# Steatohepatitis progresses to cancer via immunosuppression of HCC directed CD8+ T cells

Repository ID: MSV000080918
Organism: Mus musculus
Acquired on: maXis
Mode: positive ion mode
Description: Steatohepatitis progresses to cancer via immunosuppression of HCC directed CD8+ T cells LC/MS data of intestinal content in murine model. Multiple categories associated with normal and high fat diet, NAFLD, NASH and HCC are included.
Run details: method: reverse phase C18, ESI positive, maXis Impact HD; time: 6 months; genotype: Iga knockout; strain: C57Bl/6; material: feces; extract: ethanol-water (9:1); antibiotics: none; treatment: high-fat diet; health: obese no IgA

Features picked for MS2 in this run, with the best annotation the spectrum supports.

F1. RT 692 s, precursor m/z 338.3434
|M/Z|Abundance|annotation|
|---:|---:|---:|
|83.0843|31||
|97.1003|39|C7H13+|
|121.1009|24|C9H13+|
|128.1064|32|C7H14NO+|
|135.1169|25|C10H15+|
|149.1344|23||
|303.3053|40|C22H39+ loss of H2O + NH3|
|321.3164|122|C22H41O+ loss of NH3|
|322.3187|31||
|338.3430|999|precursor|
Annotation: The ion is C22H44NO+. Likely class: Fatty Acyls.

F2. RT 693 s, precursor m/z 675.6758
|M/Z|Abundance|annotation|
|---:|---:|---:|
|125.1317|25||
|135.1149|42||
|204.0915|26||
|303.3093|47||
|321.3193|64||
|338.3434|999|C22H44NO+|
|339.3469|254||
|538.5182|117||
|673.3671|26||
|673.4986|87||
Annotation: The ion is C44H87N2O2+.

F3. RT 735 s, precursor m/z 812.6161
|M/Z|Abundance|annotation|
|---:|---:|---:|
|124.9996|39||
|146.9817|42||
|184.0738|999|C5H15NO4P+|
|185.0774|46||
|629.5445|41||
|750.5127|34||
|808.5832|76||
|809.5840|115||
|810.6001|87||
|812.6148|233|precursor|
Annotation: Ion C46H87NO8P+, likely [M+H]+ of C46H86NO8P; structure open. Likely class: Glycerophospholipids.

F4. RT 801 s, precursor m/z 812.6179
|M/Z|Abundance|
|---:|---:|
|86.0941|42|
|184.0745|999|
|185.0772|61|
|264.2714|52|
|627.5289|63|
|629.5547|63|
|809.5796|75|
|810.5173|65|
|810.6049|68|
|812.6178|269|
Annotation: Fragments are those of a phosphatidylcholine. Mass fits PC 38:3, C46H86NO8P, as [M+H]+. Sum composition; the individual chains are not resolved.

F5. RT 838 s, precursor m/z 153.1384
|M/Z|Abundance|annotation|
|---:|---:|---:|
|82.0653|53|C5H8N+ loss of C4H9N|
|95.0595|64|C5H7N2+ loss of C4H10|
|102.1060|31||
|133.9249|45||
|153.1379|999|precursor|
Annotation: The ion is C9H17N2+.

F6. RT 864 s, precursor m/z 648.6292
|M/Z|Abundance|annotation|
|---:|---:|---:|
|252.2700|236|C17H34N+|
|264.2703|999|C18H34N+|
|265.2755|228||
|266.2743|105||
|282.2810|202|C18H36NO+|
|283.2862|58||
|600.6146|70||
|630.6194|913|C42H80NO2+ loss of H2O|
|631.6288|289||
|645.6056|97||
Annotation: Level 3: Cer 18:1;O2/24:1 | C42H81NO3 | [M+H]+. Double-bond positions are not determined.
